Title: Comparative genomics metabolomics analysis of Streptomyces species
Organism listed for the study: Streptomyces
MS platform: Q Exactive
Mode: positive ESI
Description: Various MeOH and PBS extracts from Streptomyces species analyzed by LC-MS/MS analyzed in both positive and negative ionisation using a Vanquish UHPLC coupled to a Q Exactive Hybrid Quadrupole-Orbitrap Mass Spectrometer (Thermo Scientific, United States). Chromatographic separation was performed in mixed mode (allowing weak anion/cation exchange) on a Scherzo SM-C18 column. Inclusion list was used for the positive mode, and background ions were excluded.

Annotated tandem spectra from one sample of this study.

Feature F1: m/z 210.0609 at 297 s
87.008|2% "C3H3O3+"
98.013|2%
111.009|7% "C5H3O3+ (loss of CH9NO4)"
129.018|100% "C5H5O4+ (loss of CH7NO3)"
139.003|26%
147.029|43% "C5H7O5+ (loss of CH5NO2)"
151.039|3%
157.013|45% "C6H5O5+ (loss of 2 H2O + NH3)"
175.024|8% "C6H7O6+ (loss of H2O + NH3)"
184.957|3%
192.102|3%
193.035|3% "C6H9O7+ (loss of NH3)"
194.941|3%
Call: C6H8O7, seen as [M+NH4]+. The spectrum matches Citric acid, O=C(O)CC(O)(CC(=O)O)C(=O)O (MSI level 2). Class: Organic acids and derivatives / Carboxylic acids and derivatives.

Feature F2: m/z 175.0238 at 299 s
70.066|3%
83.013|2%
87.008|12% "C3H3O3+ (loss of C3H4O3)"
101.024|2%
111.008|55% "C5H3O3+ (loss of CH2O2 + H2O)"
115.003|10% "C4H3O4+ (loss of C2H4O2)"
129.018|100% "C5H5O4+ (loss of CH2O2)"
132.045|2%
139.003|78%
157.013|20% "C6H5O5+ (loss of H2O)"
158.060|3%
Call: The ion is C6H7O6+. Estimated probability 1.00.

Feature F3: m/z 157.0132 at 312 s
74.938|2%
111.008|100% "C5H3O3+ (loss of CH2O2)"
115.964|5%
129.018|27% "C5H5O4+ (loss of CO)"
133.975|3%
139.003|84%
157.013|10% "C6H5O5+ precursor"
Call: The ion is C6H5O5+. Estimated probability 1.00.

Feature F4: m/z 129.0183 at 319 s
70.942|3%
73.029|2%
81.034|6%
83.013|16% "C4H3O2+ (loss of CH2O2)"
83.050|18%
83.086|3%
84.045|2%
84.081|2%
87.008|97% "C3H3O3+ (loss of C2H2O)"
87.045|2%
87.945|4%
101.024|4% "C4H5O3+ (loss of CO)"
101.071|18%
105.019|12%
105.955|10%
106.004|2%
109.029|5%
111.008|8% "C5H3O3+ (loss of H2O)"
111.033|12%
111.044|10%
123.966|16%
129.018|100% "C5H5O4+ precursor"
Call: The ion is C5H5O4+. Possibly formed in the source. Estimated probability 0.98.

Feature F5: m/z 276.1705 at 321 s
72.899|5%
84.081|47% "C5H10N+"
91.055|35% "C7H7+"
99.044|8% "C5H7O2+"
109.885|5%
112.076|10% "C6H10NO+"
120.081|32% "C8H10N+"
129.103|8% "C6H13N2O+"
130.065|9% "C9H8N+"
175.086|28% "C10H11N2O+"
186.128|6% "C13H16N+ (loss of C2H6N2O2)"
203.082|10% "C11H11N2O2+ (loss of C4H11N)"
221.922|6%
230.084|6%
231.149|21% "C14H19N2O+ (loss of CH3NO)"
259.144|100% "C15H19N2O2+ (loss of NH3)"
276.171|75% "C15H22N3O2+ precursor"
Call: The ion is C15H22N3O2+. Likely class: Carboxylic acids and derivatives. Estimated probability 1.00.
Possible structures for C15H21N3O2 [M+H]+ (probability): 3-(4-aminobutyl)-6-benzylpiperazine-2,5-dione, NCCCCC1NC(=O)C(Cc2ccccc2)NC1=O: 23%; none of these: 77%

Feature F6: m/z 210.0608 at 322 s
87.008|3% "C3H3O3+"
98.013|4%
111.008|7% "C5H3O3+ (loss of CH9NO4)"
115.003|2% "C4H3O4+ (loss of C2H9NO3)"
129.018|100% "C5H5O4+ (loss of CH7NO3)"
139.003|31%
147.029|54% "C5H7O5+ (loss of CH5NO2)"
151.039|9%
157.013|48% "C6H5O5+ (loss of 2 H2O + NH3)"
158.996|4%
166.945|4%
175.024|7% "C6H7O6+ (loss of H2O + NH3)"
184.957|6%
186.968|3%
192.102|3%
193.035|3% "C6H9O7+ (loss of NH3)"
194.941|9%
Call: C6H8O7, seen as [M+NH4]+. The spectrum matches Citric acid, O=C(O)CC(O)(CC(=O)O)C(=O)O (MSI level 2). (Organic acids and derivatives > Carboxylic acids and derivatives)

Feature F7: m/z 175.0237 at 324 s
83.013|5% "C4H3O2+ (loss of C2H4O4)"
86.061|5%
87.008|10% "C3H3O3+ (loss of C3H4O3)"
101.024|7% "C4H5O3+ (loss of C2H2O3)"
111.008|54% "C5H3O3+ (loss of CH2O2 + H2O)"
115.003|9% "C4H3O4+ (loss of C2H4O2)"
126.955|5%
129.018|100% "C5H5O4+ (loss of CH2O2)"
129.070|2%
130.065|13%
132.044|10%
133.950|2%
139.003|78%
144.966|5%
147.044|2%
151.961|3%
157.013|19% "C6H5O5+ (loss of H2O)"
157.076|9%
158.060|16%
158.118|2%
Call: The ion is C6H7O6+. Possibly formed in the source. Estimated probability 1.00.

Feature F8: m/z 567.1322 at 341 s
81.034|5% "C5H5O+"
85.029|13% "C4H5O2+"
97.029|34% "C5H5O2+"
98.985|100% "H4O4P+"
99.044|7% "C5H7O2+"
109.029|12% "C6H5O2+"
116.995|3%
127.039|55% "C6H7O3+"
145.050|10% "C6H9O4+"
207.006|4%
225.016|17% "C6H10O7P+"
243.026|44% "C6H12O8P+"
Call: The ion is C18H32O18P+. Likely class: Organooxygen compounds. Estimated probability 0.95.

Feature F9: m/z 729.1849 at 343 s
81.034|5% "C5H5O+"
85.029|15% "C4H5O2+"
97.029|33% "C5H5O2+"
98.985|100% "H4O4P+"
99.045|5% "C5H7O2+"
109.029|16% "C6H5O2+"
127.039|77% "C6H7O3+"
145.050|13% "C6H9O4+"
207.006|10% "C6H8O6P+"
225.016|33% "C6H10O7P+"
243.027|57% "C6H12O8P+"
261.036|3%
405.078|5%
535.379|2%
562.181|3%
621.880|2%
Call: The ion is C24H42O23P+. Likely class: Organooxygen compounds. Estimated probability 0.96.

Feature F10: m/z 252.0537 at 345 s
74.024|4%
98.061|28% "C5H8NO+"
99.044|2%
100.040|5% "C4H6NO2+"
102.055|6% "C4H8NO2+"
124.039|10% "C6H6NO2+"
130.050|3%
136.063|2%
142.050|41% "C6H8NO3+"
144.065|2%
170.045|47% "C7H8NO4+ (loss of CH6O2S)"
188.055|100% "C7H10NO5+ (loss of CH4OS)"
234.043|5% "C8H12NO5S+ (loss of H2O)"
252.054|8% "C8H14NO6S+ precursor"
Call: Likely formula C8H13NO6S ([M+H]+, ion C8H14NO6S+). Likely class: Carboxylic acids and derivatives. Estimated probability 0.99.
Possible structures for C8H13NO6S [M+H]+ (probability): CS(=O)CCC(NC(=O)CC(=O)O)C(=O)O (in silico): 22%; none of these: 78%

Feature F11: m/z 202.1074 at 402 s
70.029|10% "C3H4NO+"
71.930|2%
72.045|15% "C3H6NO+"
72.938|6%
73.029|14% "C3H5O2+"
85.065|9% "C5H9O+"
86.097|10% "C5H12N+"
87.081|4% "C5H11O+"
90.055|3% "C3H8NO2+"
90.948|5%
95.050|10% "C6H7O+"
96.081|3% "C6H10N+"
98.024|21% "C4H4NO2+"
100.040|10% "C4H6NO2+"
102.092|3%
103.076|3% "C5H11O2+ (piece *C(O)C(C)(C)CO)"
107.951|2%
108.958|3%
113.060|6% "C6H9O2+ (loss of C3H7NO2)"
116.035|38% "C4H6NO3+ (piece *C(=O)NCCC(=O)O)"
124.076|39% "C7H10NO+ (loss of C2H6O3)"
125.961|4%
130.086|3% "C6H12NO2+ (loss of C3H4O2)"
131.070|3% "C6H11O3+ (piece *C(=O)C(O)C(C)(C)CO)"
132.102|2% "C6H14NO2+ (loss of C3H2O2)"
142.086|38% "C7H12NO2+ (loss of C2H4O2)"
149.961|4%
150.969|2%
156.102|4% "C8H14NO2+ (loss of CH2O2)"
160.097|15% "C7H14NO3+ (loss of C2H2O)"
166.086|5% "C9H12NO2+ (loss of 2 H2O)"
167.971|3%
174.112|5% "C8H16NO3+ (loss of CO)"
184.097|44% "C9H14NO3+ (loss of H2O)"
191.972|2%
202.107|100% "C9H16NO4+ precursor"
Call: Putatively pantothenic acid (C9H17NO5, [M+H-H2O]+): CC(C)(CO)C(O)C(=O)NCCC(=O)O. Compound class: Organooxygen compounds.

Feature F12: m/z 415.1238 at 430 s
70.066|21%
71.050|8% "C4H7O+"
73.029|8% "C3H5O2+"
79.055|6% "C6H7+"
81.034|91% "C5H5O+"
83.050|16% "C5H7O+"
84.081|9%
85.029|45% "C4H5O2+"
95.050|13% "C6H7O+"
97.029|95% "C5H5O2+"
99.045|31% "C5H7O2+"
109.029|90% "C6H5O2+"
111.044|23% "C6H7O2+"
121.029|6% "C7H5O2+"
123.044|12% "C7H7O2+"
125.024|16% "C6H5O3+"
127.039|100% "C6H7O3+"
135.045|10% "C8H7O2+"
139.039|7% "C7H7O3+"
145.050|18% "C6H9O4+"
147.044|6% "C9H7O2+"
151.039|7% "C8H7O3+"
163.039|8% "C9H7O3+"
165.055|8% "C9H9O3+"
169.050|6% "C8H9O4+"
173.045|16% "C7H9O5+"
181.050|6% "C9H9O4+"
189.054|6%
205.049|16% "C11H9O4+"
207.066|6% "C11H11O4+"
235.062|10% "C12H11O5+"
253.071|23% "C12H13O6+"
271.081|15% "C12H15O7+"
385.112|7%
397.115|10% "C18H21O10+ (loss of H2O)"
415.123|21% "C18H23O11+ precursor"
Call: Precursor ion composition C18H23O11+; no structure assigned.

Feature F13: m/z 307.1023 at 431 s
71.050|2%
73.029|4% "C3H5O2+"
81.034|16% "C5H5O+"
83.050|7%
85.029|47% "C4H5O2+"
91.040|5% "C3H7O3+"
97.029|82% "C5H5O2+"
99.045|6% "C5H7O2+"
103.039|5% "C4H7O3+"
109.029|10% "C6H5O2+"
127.039|100% "C6H7O3+"
129.055|6%
145.050|67% "C6H9O4+"
163.060|4% "C6H11O5+"
241.071|4% "C11H13O6+ (loss of CH6O3)"
307.103|3% "C12H19O9+ precursor"
Call: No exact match. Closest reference: Turanose, OCC1OC(OC2C(O)C(O)COC2(O)CO)C(O)C(O)C1O ([M+H-H2O]+ 325.1129), shifted by -18.0106 (-H2O). (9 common, 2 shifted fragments) That gives C12H19O9+. The link is tentative.

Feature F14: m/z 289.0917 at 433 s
71.050|3%
73.029|5% "C3H5O2+"
81.034|28% "C5H5O+"
83.050|8% "C5H7O+"
85.029|19% "C4H5O2+"
87.045|2%
91.040|3%
95.050|2%
97.029|42% "C5H5O2+"
99.045|12% "C5H7O2+"
101.024|3%
103.039|6% "C4H7O3+"
109.029|73% "C6H5O2+"
111.044|6% "C6H7O2+"
123.044|3%
125.024|3%
127.039|100% "C6H7O3+"
129.055|3%
135.044|2%
145.050|15% "C6H9O4+"
169.050|3%
229.071|3%
241.071|7% "C11H13O6+ (loss of CH4O2)"
253.071|2%
271.081|4%
289.092|13% "C12H17O8+ precursor"
Call: The ion is C12H17O8+. Estimated probability 1.00.

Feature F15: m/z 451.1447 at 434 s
70.066|5%
73.029|3% "C3H5O2+"
81.034|22% "C5H5O+"
83.050|4%
85.029|37% "C4H5O2+"
91.040|2% "C3H7O3+"
97.029|52% "C5H5O2+"
99.045|7% "C5H7O2+"
101.024|2%
103.039|5% "C4H7O3+"
109.029|26% "C6H5O2+"
111.045|4%
127.039|100% "C6H7O3+"
129.055|3%
139.039|2%
145.050|51% "C6H9O4+"
163.060|3% "C6H11O5+"
169.049|2% "C8H9O4+"
173.045|3%
229.071|4%
241.071|18%
253.071|5%
271.081|7%
289.092|3% "C12H17O8+"
307.103|4% "C12H19O9+"
385.111|2%
Call: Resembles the [M+H]+ spectrum of Licoagroside B (Cc1occc(=O)c1OC1OC(COC(=O)CC(C)(O)CC(=O)O)C(O)C(O)C1O, m/z 433.1341); the precursor differs by +H2O. 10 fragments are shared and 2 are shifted. Ion formula C18H27O13+. The formula is firmer than the structure.

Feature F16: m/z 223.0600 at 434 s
77.924|5%
79.055|10% "C6H7+"
81.034|30% "C5H5O+"
91.055|15% "C7H7+"
93.070|7% "C7H9+"
95.013|9% "C5H3O2+"
97.029|100% "C5H5O2+"
103.054|8% "C8H7+"
107.049|10% "C7H7O+"
109.029|18% "C6H5O2+"
121.065|12% "C8H9O+"
123.044|9% "C7H7O2+"
127.038|10% "C6H7O3+ (loss of C5H4O2)"
131.049|7% "C9H7O+ (loss of C2H4O4)"
135.044|11% "C8H7O2+ (loss of C3H4O3)"
149.060|8% "C9H9O2+ (loss of C2H2O3)"
151.040|7% "C8H7O3+ (loss of C3H4O2)"
163.040|9% "C9H7O3+ (loss of C2H4O2)"
164.079|7%
165.055|7% "C9H9O3+ (loss of C2H2O2)"
177.054|16% "C10H9O3+ (loss of CH2O2)"
223.060|90% "C11H11O5+ precursor"
Call: The ion is C11H11O5+. Estimated probability 0.99.

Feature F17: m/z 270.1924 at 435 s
70.066|3%
86.097|6% "C5H12N+"
98.060|16% "C5H8NO+"
110.060|2%
113.108|2%
138.128|4% "C9H16N+"
141.102|4% "C7H13N2O+"
166.123|5% "C10H16NO+"
182.165|3%
183.149|42% "C10H19N2O+ (loss of C2H5N3O)"
210.160|4% "C11H20N3O+ (loss of CH4N2O)"
211.144|86% "C11H19N2O2+ (loss of CH5N3)"
253.166|13% "C12H21N4O2+ (loss of NH3)"
270.192|100% "C12H24N5O2+ precursor"
Call: Likely formula C12H23N5O2 ([M+H]+, ion C12H24N5O2+). Likely class: Carboxylic acids and derivatives. Estimated probability 1.00.
Possible structures for C12H23N5O2 [M+H]+ (probability): cyclo(L-Leu-Arg), CC(C)CC1NC(=O)C(CCCNC(=N)N)NC1=O: 44%; CCC(C)C1NC(=O)C(CCCNC(=N)N)NC1=O (in silico): 7%; none of these: 49%

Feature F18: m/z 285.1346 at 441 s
70.066|3% "C4H8N+"
71.050|2%
81.034|9% "C5H5O+"
81.045|2%
82.053|7%
83.061|7% "C4H7N2+"
85.029|2%
93.045|2%
95.050|2%
95.061|2%
97.029|4% "C5H5O2+"
109.029|6% "C6H5O2+"
110.072|77% "C5H8N3+"
111.044|4% "C6H7O2+"
113.060|3% "C6H9O2+"
120.081|22% "C8H10N+"
127.039|4%
130.065|2%
138.066|2%
141.055|3%
166.061|12% "C7H8N3O2+"
212.118|28% "C13H14N3+ (loss of C2H3NO2)"
224.118|2%
240.113|2%
257.140|13% "C14H17N4O+ (loss of CO)"
268.108|7% "C15H14N3O2+ (loss of NH3)"
285.134|100% "C15H17N4O2+ precursor"
Call: Likely formula C15H16N4O2 ([M+H]+, ion C15H17N4O2+). Likely class: Carboxylic acids and derivatives. Estimated probability 0.83.
Possible structures (probability): CYCLO(-HIS-PHE), O=C1NC(Cc2cnc[nH]2)C(=O)NC1Cc1ccccc1 as [M+H]+: 57%; Phe-his, NC(Cc1ccccc1)C(=O)NC(Cc1cnc[nH]1)C(=O)O as [M+H-H2O]+: 9%; none of these: 34%
